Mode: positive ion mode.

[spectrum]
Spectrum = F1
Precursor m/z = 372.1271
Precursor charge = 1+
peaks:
372.1272: 69 [precursor]
327.1595: 3
286.0908: 12 [C12H16NO7+ (C4H6O2 lost)]
269.0807: 9
268.0800: 100 [C12H14NO6+ (C4H8O3 lost)]
251.0740: 5
250.0681: 56 [C12H12NO5+ (C4H10O4 lost)]
232.0610: 11
206.0428: 3
196.0605: 3
177.0536: 11 [C10H9O3+ (C6H13NO6 lost)]
147.0427: 7 [C9H7O2+]
127.0390: 6 [C6H7O3+]
124.0386: 46 [C6H6NO2+]
109.0294: 4
106.0274: 21 [C6H4NO+]
97.0268: 3
85.0273: 6 [C4H5O2+]
-> Ion C16H22NO9+, likely [M+H]+ of C16H21NO9; structure open. (p = 0.97). Eluted at 1.7 min.
Chance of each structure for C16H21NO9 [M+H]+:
  CC(C)(OC1OC(COC(=O)c2cccnc2)C(O)C(O)C1O)C(=O)O (in silico): 0.13
  not listed: 0.87

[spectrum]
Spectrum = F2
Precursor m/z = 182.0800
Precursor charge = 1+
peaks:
182.0796: 92 [precursor]
179.0864: 3
170.0506: 10
170.0327: 5
165.0534: 88 [C9H9O3+ (NH3 lost)]
159.9711: 10
147.0723: 3
147.0430: 11 [C9H7O2+ (H2O + NH3 lost)]
146.9227: 5
141.9558: 7
137.0741: 8
136.0756: 100 [C8H10NO+ tyrosine immonium]
135.0671: 7
134.9452: 3
123.0422: 39 [C7H7O2+ (C2H5NO lost)]
119.0472: 15 [C8H7O+ (CH5NO2 lost)]
100.9307: 3
97.9695: 9
-> [M+H]+ of C9H11NO3: Tyrosine, NC(Cc1ccc(O)cc1)C(=O)O. Likely class: Carboxylic acids and derivatives. (p = 0.91). Eluted at 0.4 min.
Chance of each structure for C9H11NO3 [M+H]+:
  Tyrosine, NC(Cc1ccc(O)cc1)C(=O)O: 0.91
  not listed: 0.09

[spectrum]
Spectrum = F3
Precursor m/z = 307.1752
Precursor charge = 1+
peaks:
307.1751: 100 [precursor]
291.1565: 3
290.1485: 5 [C15H20N3O3+ (NH3 lost)]
287.0894: 3
269.0815: 3
260.0556: 3
255.0418: 5
248.1237: 5
238.0597: 3
178.0553: 7
177.0538: 92 [C10H9O3+ (C5H14N4 lost)]
145.0267: 12 [C9H5O2+ (C6H18N4O lost)]
138.0936: 3
130.0470: 4
128.0348: 3
117.0299: 3
114.1021: 8 [C5H12N3+ (C10H11NO3 lost)]
105.0308: 3
-> Ion C15H23N4O3+, likely [M+H]+ of C15H22N4O3; structure open. Likely class: Cinnamic acids and derivatives. (p = 0.91). Eluted at 1.6 min.
Chance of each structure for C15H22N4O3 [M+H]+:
  Feruloyl agmatine, COc1cc(C=CC(=O)NCCCCNC(=N)N)ccc1O: 0.43
  not listed: 0.57

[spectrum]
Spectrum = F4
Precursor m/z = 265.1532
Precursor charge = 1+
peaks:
265.1532: 100 [precursor]
248.1276: 7 [C14H18NO3+ (NH3 lost)]
179.0607: 1
178.0561: 9
177.0533: 94 [C10H9O3+ feruloyl acylium]
149.0578: 4 [C9H9O2+ (C5H12N2O lost)]
145.0276: 20 [C9H5O2+ (C5H16N2O lost)]
117.0313: 3
115.0847: 2 [C5H11N2O+ (C9H10O2 lost)]
89.1068: 9 [C4H13N2+ (C10H8O3 lost)]
-> Feruloylputrescine, C14H20N2O3, [M+H]+, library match (level 2). SMILES COc1cc(C=CC(=O)NCCCCN)ccc1O. Eluted at 1.4 min.

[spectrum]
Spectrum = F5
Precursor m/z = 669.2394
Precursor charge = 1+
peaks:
497.1638: 4
268.1223: 3
267.1219: 27 [C14H19O5+]
267.0899: 2
265.0517: 4
251.1263: 32 [C14H19O4+]
250.1146: 20
249.1110: 100 [C14H17O4+]
237.1146: 3
233.1163: 8 [C14H17O3+]
219.1005: 4 [C13H15O3+]
207.0621: 3
205.0503: 2
201.0865: 4
187.0763: 3
173.0936: 3 [C12H13O+]
161.0423: 4
145.0500: 3
-> Level 3: related to the [M+H]+ ion of Lyoniresinol 9'-glucoside, COc1cc(C2c3c(cc(OC)c(O)c3OC)CC(CO)C2COC2OC(CO)C(O)C(O)C2O)cc(OC)c1O, with +C3H2O3 (+86.0004 Da). (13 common, 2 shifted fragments) Ion C31H41O16+, neutral C31H40O16. The formula is firmer than the structure. Eluted at 2.5 min.

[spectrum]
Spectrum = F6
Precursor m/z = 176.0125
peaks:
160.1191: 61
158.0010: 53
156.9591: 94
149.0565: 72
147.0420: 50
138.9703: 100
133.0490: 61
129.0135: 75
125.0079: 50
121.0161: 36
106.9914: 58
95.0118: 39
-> No annotation. Eluted at 1.0 min.

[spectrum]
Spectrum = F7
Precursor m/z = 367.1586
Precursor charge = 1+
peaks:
343.0717: 4
325.0557: 27
283.0487: 4
264.1140: 6
263.1091: 28 [C11H19O7+ (C4H8O3 lost)]
246.1008: 11
245.1012: 100 [C11H17O6+ (C4H10O4 lost)]
227.0855: 6
187.0604: 8 [C8H11O5+ (C7H16O5 lost)]
146.0504: 5
145.0484: 44 [C6H9O4+]
127.0385: 14 [C6H7O3+]
119.0686: 32 [C5H11O3+]
109.0283: 5 [C6H5O2+]
101.0587: 19 [C5H9O2+]
97.0273: 15 [C5H5O2+]
85.0292: 5 [C4H5O2+]
83.0483: 15 [C5H7O+]
-> Ion C15H27O10+, likely [M+H]+ of C15H26O10; structure open. Likely class: Saccharolipids. (p = 0.95). Eluted at 1.8 min.

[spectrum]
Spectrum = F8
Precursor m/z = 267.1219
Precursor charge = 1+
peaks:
250.1149: 13
249.1105: 100 [C14H17O4+ (H2O lost)]
237.1125: 4 [C13H17O4+ (CH2O lost)]
219.0992: 5 [C13H15O3+ (CH4O2 lost)]
219.0018: 2
216.0769: 3
204.0739: 4
203.0661: 2
190.0655: 2
189.0900: 4
187.0739: 14 [C12H11O2+ (C2H8O3 lost)]
170.0695: 2
161.0970: 4
159.0780: 5
143.0856: 2
131.0846: 4
129.0703: 3
128.0620: 4
-> Ion C14H19O5+, likely [M+H]+ of C14H18O5; structure open. (p = 0.94). Eluted at 2.3 min.

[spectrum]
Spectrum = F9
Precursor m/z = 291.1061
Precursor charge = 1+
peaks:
285.0067: 4
273.1203: 3
253.0282: 3
251.0636: 4
232.0511: 7
231.0493: 41 [C9H11O7+ (C3H8O lost)]
213.0372: 7 [C9H9O6+ (C3H10O2 lost)]
147.0304: 3
145.0497: 5 [C6H9O4+ (C6H10O4 lost)]
128.0405: 8
127.0380: 100 [C6H7O3+ (C6H12O5 lost)]
109.0282: 15 [C6H5O2+ (C6H14O6 lost)]
105.0295: 4
99.0421: 10 [C5H7O2+ (C7H12O6 lost)]
97.0277: 5 [C5H5O2+ (C7H14O6 lost)]
87.0072: 7 [C3H3O3+]
85.0274: 10 [C4H5O2+]
81.0323: 15 [C5H5O+]
-> Composition C12H19O8+; not identified further. Likely class: Organooxygen compounds. (p = 1.00). Eluted at 1.4 min.
Chance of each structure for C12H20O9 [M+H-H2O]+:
  CC(C)OC1OC(COC(=O)CC(=O)O)C(O)C(O)C1O (in silico): 0.18
  not listed: 0.82

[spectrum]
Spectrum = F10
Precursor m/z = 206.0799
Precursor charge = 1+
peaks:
206.0793: 54 [precursor]
196.0499: 9
195.0163: 4
189.0776: 4
188.0681: 29 [C11H10NO2+ (H2O lost)]
184.9693: 4
175.0376: 16 [C10H7O3+ (CH5N lost)]
174.8783: 8
162.0846: 4
149.1339: 4
147.0399: 6
146.0601: 9 [C9H8NO+ (C2H4O2 lost)]
129.0460: 5
122.0881: 4
120.0789: 100 [C8H10N+ (C3H2O3 lost)]
118.0607: 8
95.0831: 4
95.0546: 4
-> Composition C11H12NO3+; not identified further. May be an in-source fragment. (p = 1.00). Eluted at 2.1 min.

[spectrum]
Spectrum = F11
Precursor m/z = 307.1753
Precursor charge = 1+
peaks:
307.1756: 100 [precursor]
290.1494: 3 [C15H20N3O3+ (NH3 lost)]
268.0729: 1
265.1529: 1
248.1265: 2 [C14H18NO3+ (CH5N3 lost)]
247.1427: 1 [C14H19N2O2+ (CH4N2O lost)]
179.0590: 1
178.0571: 5
177.0532: 52 [C10H9O3+ (C5H14N4 lost)]
149.0587: 2 [C9H9O2+ (C6H14N4O lost)]
145.0273: 14 [C9H5O2+ (C6H18N4O lost)]
131.1522: 1
131.1284: 2 [C5H15N4+ (C10H8O3 lost)]
117.0341: 2 [C8H5O+ (C7H18N4O2 lost)]
115.0852: 1
114.1018: 2 [C5H12N3+ (C10H11NO3 lost)]
-> [M+H]+ of C15H22N4O3. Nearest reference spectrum Feruloyl agmatine, COc1cc(C=CC(=O)NCCCCN=C(N)N)ccc1O; the fit is partial, so an isomer is as likely. Compound class: Cinnamic acids and derivatives. Eluted at 1.9 min.

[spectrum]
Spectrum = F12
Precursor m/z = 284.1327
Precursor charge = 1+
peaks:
284.1309: 12 [precursor]
267.1060: 32 [C10H19O8+ (NH3 lost)]
231.0849: 4
221.0336: 5
203.0205: 10
180.0852: 18 [C6H14NO5+ (C4H8O3 lost)]
164.0631: 4
163.0590: 82 [C6H11O5+ (C4H11NO3 lost)]
152.0553: 9 [C4H10NO5+ (C6H12O3 lost)]
146.0516: 4
145.0483: 100 [C6H9O4+ (C4H13NO4 lost)]
127.0378: 26 [C6H7O3+ (C4H15NO5 lost)]
122.0810: 6
109.0271: 3
105.0544: 10 [C4H9O3+ (C6H13NO5 lost)]
97.0269: 11 [C5H5O2+ (C5H17NO6 lost)]
91.0387: 6 [C3H7O3+ (C7H15NO5 lost)]
85.0277: 47 [C4H5O2+ (C6H17NO6 lost)]
-> Ion C10H22NO8+, likely [M+NH4]+ of C10H18O8; structure open. (p = 0.99). Eluted at 0.6 min.

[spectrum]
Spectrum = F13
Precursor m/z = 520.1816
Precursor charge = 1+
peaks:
520.1790: 7 [precursor]
517.1866: 5
507.4920: 4
374.1405: 6 [C16H24NO9+ (C9H6O2 lost)]
373.1284: 37 [C20H21O7+ (C5H9NO4 lost)]
355.1138: 9 [C20H19O6+ (C5H11NO5 lost)]
325.1087: 7
251.0887: 4 [C13H15O5+]
207.0632: 6 [C11H11O4+]
201.0511: 5
179.0647: 5
178.0544: 10
177.0532: 100 [C10H9O3+]
175.0369: 6 [C10H7O3+]
149.0594: 13 [C9H9O2+]
147.0427: 7 [C9H7O2+]
145.0278: 24 [C9H5O2+]
117.0305: 7
-> Composition C25H30NO11+; not identified further. Likely class: Carboxylic acids and derivatives. (p = 0.97). Eluted at 2.2 min.

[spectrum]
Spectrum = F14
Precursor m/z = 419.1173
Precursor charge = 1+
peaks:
383.0980: 18 [C17H19O10+ (2 H2O lost)]
280.0874: 16
279.0849: 36 [C14H15O6+ (C3H8O6 lost)]
237.0740: 44 [C12H13O5+ (C5H10O7 lost)]
231.0507: 30 [C9H11O7+ (C8H12O5 lost)]
213.0730: 46 [C10H13O5+]
195.0637: 63 [C10H11O4+]
177.0540: 35 [C10H9O3+]
171.0636: 100 [C8H11O4+]
163.0382: 21 [C9H7O3+]
159.0300: 16
145.0479: 55 [C6H9O4+]
139.0382: 41 [C7H7O3+]
127.0373: 55 [C6H7O3+]
109.0273: 20 [C6H5O2+]
105.0161: 22
97.0276: 22 [C5H5O2+]
85.0275: 40 [C4H5O2+]
-> Ion C17H23O12+, likely [M+H]+ of C17H22O12; structure open. Likely class: Organooxygen compounds. (p = 0.98). Eluted at 1.5 min.
Chance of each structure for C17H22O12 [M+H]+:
  COc1cc(OC2OC(COC(=O)CC(=O)O)C(O)C(O)C2O)cc(OC)c1O (in silico): 0.10
  COc1cc(OC2OC(COC(=O)CC(=O)O)C(O)C(O)C2O)cc(O)c1OC (in silico): 0.03
  not listed: 0.87

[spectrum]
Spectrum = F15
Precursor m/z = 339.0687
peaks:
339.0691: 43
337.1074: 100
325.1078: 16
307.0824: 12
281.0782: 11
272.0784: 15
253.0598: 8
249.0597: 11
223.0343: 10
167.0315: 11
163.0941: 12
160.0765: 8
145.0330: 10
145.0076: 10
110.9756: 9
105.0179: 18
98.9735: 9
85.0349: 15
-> Unassigned. Eluted at 1.1 min.

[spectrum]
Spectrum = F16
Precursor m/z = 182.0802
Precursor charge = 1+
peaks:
182.0804: 100 [precursor]
166.0590: 4
165.0528: 57 [C9H9O3+ (NH3 lost)]
159.9689: 5
156.1382: 1
147.0421: 8 [C9H7O2+ (H2O + NH3 lost)]
141.9554: 3
137.0795: 4
136.0747: 69 [C8H10NO+ (CH2O2 lost)]
131.9729: 2
124.0470: 2
123.0428: 18 [C7H7O2+ (C2H5NO lost)]
121.0651: 1
119.0465: 9
118.0639: 2
97.9668: 2
95.0462: 2
91.0551: 1
-> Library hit: Tyrosine; C9H11NO3; [M+H]+; NC(Cc1ccc(O)cc1)C(=O)O. Eluted at 0.4 min.

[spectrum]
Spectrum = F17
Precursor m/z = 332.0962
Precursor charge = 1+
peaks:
315.0728: 4
298.0620: 5
297.0593: 60 [C13H13O8+ (H2O + NH3 lost)]
269.0682: 3
266.9970: 2
251.0550: 3
215.0221: 3
193.0311: 6
165.0382: 5 [C5H9O6+ (C8H9NO3 lost)]
149.0591: 7 [C9H9O2+ (C4H9NO7 lost)]
147.0271: 5 [C5H7O5+ (C8H11NO4 lost)]
129.0195: 2
123.0427: 16 [C7H7O2+]
106.0344: 6
105.0327: 100 [C7H5O+]
101.0220: 5 [C4H5O3+]
95.0462: 4
77.0381: 3
-> Ion C13H18NO9+, likely [M+NH4]+ of C13H14O9; structure open. (p = 0.99). Eluted at 1.2 min.
Chance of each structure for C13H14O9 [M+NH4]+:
  2-benzoyloxy-3,4,5-trihydroxyhexanedioic acid, O=C(OC(C(=O)O)C(O)C(O)C(O)C(=O)O)c1ccccc1: 0.50
  O=C(OC(C(O)C(=O)O)C(O)C(O)C(=O)O)c1ccccc1 (in silico): 0.04
  not listed: 0.46

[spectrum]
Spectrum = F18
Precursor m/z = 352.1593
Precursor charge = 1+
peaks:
352.1553: 51 [precursor]
347.1001: 21
332.0647: 23
305.0930: 10
299.1108: 20 [C14H19O7+ (2 H2O + NH3 lost)]
250.0669: 10
249.0590: 100 [C9H13O8+ (C5H13NO lost)]
231.0490: 62
195.0996: 10 [C11H15O3+ (C3H11NO6 lost)]
159.0248: 13
147.0241: 10
146.0590: 11
145.0479: 86 [C6H9O4+]
127.0377: 58 [C6H7O3+]
105.0165: 54 [C3H5O4+]
97.0275: 11 [C5H5O2+]
86.0956: 20
85.0281: 23 [C4H5O2+]
-> Ion C14H26NO9+, likely [M+NH4]+ of C14H22O9; structure open. (p = 0.96). Eluted at 2.1 min.
Chance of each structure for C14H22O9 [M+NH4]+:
  CC(C)=CCOC1OC(COC(=O)CC(=O)O)C(O)C(O)C1O (in silico): 0.08
  C=CC(C)(C)OC1OC(COC(=O)CC(=O)O)C(O)C(O)C1O (in silico): 0.03
  not listed: 0.89

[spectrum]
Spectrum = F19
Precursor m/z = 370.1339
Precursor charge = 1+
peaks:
329.1206: 39
315.1086: 15
250.0639: 11
249.0594: 100 [C9H13O8+ (C4H11NO3 lost)]
231.0487: 41
219.0173: 10
159.0294: 9 [C6H7O5+]
158.9926: 11 [C5H3O6+]
153.1274: 12 [C10H17O+]
146.0530: 14
145.0490: 60 [C6H9O4+]
135.1145: 9
127.0385: 73 [C6H7O3+]
109.0276: 19 [C6H5O2+]
105.0172: 73 [C3H5O4+]
97.0279: 19 [C5H5O2+]
85.0279: 23 [C4H5O2+]
81.0333: 9 [C5H5O+]
-> Ion C13H24NO11+, likely [M+NH4]+ of C13H20O11; structure open. (p = 0.94). Eluted at 1.3 min.

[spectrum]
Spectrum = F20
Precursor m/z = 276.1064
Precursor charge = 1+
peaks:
276.1053: 100 [precursor]
274.1525: 4
258.0968: 11 [C11H16NO6+ (H2O lost)]
230.1013: 22 [C10H16NO5+ (CH2O2 lost)]
229.0846: 5
228.0834: 32 [C10H14NO5+ (CH4O2 lost)]
228.0565: 4
212.0905: 13 [C10H14NO4+ (CH2O2 + H2O lost)]
199.0822: 7
198.0767: 5 [C9H12NO4+ (C2H6O3 lost)]
198.0539: 4
182.0788: 7 [C9H12NO3+ (C2H6O4 lost)]
169.0720: 9
168.0654: 8 [C8H10NO3+ (C3H8O4 lost)]
166.0478: 5 [C8H8NO3+ (C3H10O4 lost)]
154.0479: 4 [C7H8NO3+ (C4H10O4 lost)]
153.0617: 5
139.0383: 5 [C7H7O3+ (C4H11NO4 lost)]
-> Tentative composition C11H18NO7+. (p = 0.52). Eluted at 0.5 min.

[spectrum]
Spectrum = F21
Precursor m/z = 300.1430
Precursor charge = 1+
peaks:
300.1426: 47 [precursor]
145.0469: 3
139.0939: 1
138.0909: 14 [C8H12NO+ (C6H10O5 lost)]
122.0682: 3
121.0636: 100 [C8H9O+ (C6H13NO5 lost)]
93.0704: 1
85.0277: 2
-> Ion C14H22NO6+, likely [M+H]+ of C14H21NO6; structure open. (p = 0.99). Eluted at 0.3 min.
Chance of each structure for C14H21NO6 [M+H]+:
  NCCc1ccc(OC2OC(CO)C(O)C(O)C2O)cc1 (in silico): 0.15
  not listed: 0.85

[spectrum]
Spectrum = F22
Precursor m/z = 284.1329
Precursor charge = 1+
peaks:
284.1319: 11 [precursor]
267.1074: 29 [C10H19O8+ (NH3 lost)]
263.0440: 4
203.0222: 7
180.0853: 12 [C6H14NO5+ (C4H8O3 lost)]
164.0602: 5
163.0588: 64 [C6H11O5+ (C4H11NO3 lost)]
153.0544: 4 [C8H9O3+ (C2H13NO5 lost)]
152.0559: 100 [C4H10NO5+ (C6H12O3 lost)]
146.0500: 5
145.0479: 83 [C6H9O4+ (C4H13NO4 lost)]
127.0373: 17 [C6H7O3+ (C4H15NO5 lost)]
122.0806: 4
105.0536: 11 [C4H9O3+ (C6H13NO5 lost)]
99.0431: 3
97.0269: 8 [C5H5O2+ (C5H17NO6 lost)]
91.0368: 4
85.0277: 41 [C4H5O2+ (C6H17NO6 lost)]
-> Composition C10H22NO8+; not identified further. (p = 0.99). Eluted at 0.6 min.

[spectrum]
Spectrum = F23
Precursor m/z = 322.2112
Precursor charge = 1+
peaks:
322.2114: 100 [precursor]
306.1880: 4
305.1873: 10 [C17H25N2O3+ (NH3 lost)]
304.1953: 2
251.1376: 7 [C13H19N2O3+ (C4H9N lost)]
235.1171: 6
234.1108: 55 [C13H16NO3+ (C4H12N2 lost)]
178.0967: 2
178.0519: 3
177.0531: 65 [C10H9O3+ (C7H19N3 lost)]
171.0595: 2
155.1153: 2
149.0615: 4
146.1625: 2
146.0312: 2
145.0265: 14
112.1134: 2
85.0279: 5 [C4H5O2+]
-> Ion C17H28N3O3+, likely [M+H]+ of C17H27N3O3; structure open. (p = 0.97). Eluted at 1.3 min.
Chance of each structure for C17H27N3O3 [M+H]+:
  COc1cc(C=CC(=O)NCCCNCCCCN)ccc1O (in silico): 0.18
  COc1cc(C=CC(=O)NCCCCNCCCN)ccc1O: 0.15
  not listed: 0.67

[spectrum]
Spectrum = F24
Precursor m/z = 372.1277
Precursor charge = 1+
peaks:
372.1282: 97 [precursor]
327.1602: 6
286.0906: 17 [C12H16NO7+ (C4H6O2 lost)]
269.0851: 17
268.0810: 100 [C12H14NO6+ (C4H8O3 lost)]
251.0723: 7
250.0697: 53 [C12H12NO5+ (C4H10O4 lost)]
232.0602: 5
208.0578: 5 [C10H10NO4+ (C6H12O5 lost)]
196.0594: 4
177.0543: 6 [C10H9O3+ (C6H13NO6 lost)]
147.0426: 9 [C9H7O2+]
127.0387: 8 [C6H7O3+]
125.0442: 8 [C3H9O5+]
124.0377: 52 [C6H6NO2+]
109.0273: 8 [C6H5O2+]
106.0272: 20 [C6H4NO+]
85.0273: 7 [C4H5O2+]
-> Ion C16H22NO9+, likely [M+H]+ of C16H21NO9; structure open. (p = 0.98). Eluted at 1.7 min.
Chance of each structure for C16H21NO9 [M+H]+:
  CC(C)(OC1OC(COC(=O)c2cccnc2)C(O)C(O)C1O)C(=O)O (in silico): 0.13
  not listed: 0.87

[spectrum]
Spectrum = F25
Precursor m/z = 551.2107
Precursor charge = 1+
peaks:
548.2020: 9
538.4946: 10
468.1292: 10
317.0550: 10
267.1208: 10 [C14H19O5+]
219.1718: 11 [C15H23O+]
209.0822: 37
207.0678: 20
194.0890: 22
193.0833: 100 [C11H13O3+]
191.0689: 29 [C11H11O3+]
175.0384: 13 [C10H7O3+]
162.0630: 12
161.0589: 86 [C10H9O2+]
151.0366: 9
133.0667: 23
121.0984: 9
115.0512: 10
-> Composition C27H35O12+; not identified further. (p = 0.95). Eluted at 2.4 min.

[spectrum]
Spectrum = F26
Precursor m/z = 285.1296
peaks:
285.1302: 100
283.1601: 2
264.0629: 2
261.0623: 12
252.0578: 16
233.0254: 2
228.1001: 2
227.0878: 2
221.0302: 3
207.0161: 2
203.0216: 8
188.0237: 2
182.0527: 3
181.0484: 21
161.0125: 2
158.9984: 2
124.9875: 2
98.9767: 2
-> Not annotated. Eluted at 2.4 min.

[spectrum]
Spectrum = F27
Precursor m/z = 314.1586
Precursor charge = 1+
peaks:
314.1588: 100 [precursor]
208.0518: 1
152.1058: 6 [C9H14NO+ (C6H10O5 lost)]
149.0596: 1
144.1007: 1
122.0667: 4
121.0638: 63 [C8H9O+ (C7H15NO5 lost)]
103.0528: 1
-> Composition C15H24NO6+; not identified further. (p = 0.99). Eluted at 0.4 min.

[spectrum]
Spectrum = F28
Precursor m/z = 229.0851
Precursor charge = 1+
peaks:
229.0852: 100 [precursor]
217.0523: 2
215.0710: 3 [C13H11O3+ (CH2 lost)]
213.0526: 8 [C13H9O3+ (CH4 lost)]
201.0919: 2
201.0428: 2
187.0757: 5 [C12H11O2+ (C2H2O lost)]
187.0351: 5
176.0431: 3
175.0378: 15 [C10H7O3+ (C4H6 lost)]
173.0590: 5 [C11H9O2+ (C3H4O lost)]
171.0542: 2
159.0451: 3
144.0536: 2
137.0559: 2
131.0486: 2 [C9H7O+ (C5H6O2 lost)]
118.0753: 2
115.0522: 3 [C9H7+ (C5H6O3 lost)]
-> Composition C14H13O3+; not identified further. Likely class: Coumarins and derivatives. (p = 0.95). Eluted at 0.6 min.

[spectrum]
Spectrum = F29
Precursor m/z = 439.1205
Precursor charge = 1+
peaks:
439.1199: 100 [precursor]
437.1596: 1
437.1274: 2
363.0488: 1
354.0849: 8
353.0816: 48
335.0704: 3 [C14H16NaO8+ (C4H8O3 lost)]
335.0420: 1
316.1338: 1
293.0643: 2
203.0617: 1
177.0538: 2
169.0461: 1
155.1417: 2
152.0370: 1
151.0378: 9 [C8H7O3+]
127.0367: 2 [C4H8NaO3+]
81.0305: 1
-> Ion C18H24NaO11+, likely [M+Na]+ of C18H24O11; structure open. (p = 0.93). Eluted at 2.4 min.
Chance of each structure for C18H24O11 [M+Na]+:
  COc1cc(C(=O)OCC2OC(OC(C)(C)C(=O)O)C(O)C(O)C2O)ccc1O (in silico): 0.22
  not listed: 0.78

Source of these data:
Source: Citrus sinensis
Instrument: maXis 4G
Preparation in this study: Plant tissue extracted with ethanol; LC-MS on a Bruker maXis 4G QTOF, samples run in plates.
Sample metadata: genotype: rootstock: Swingle; material: Leaf; hlb disease rating: 5; strain: Valencia
Dataset: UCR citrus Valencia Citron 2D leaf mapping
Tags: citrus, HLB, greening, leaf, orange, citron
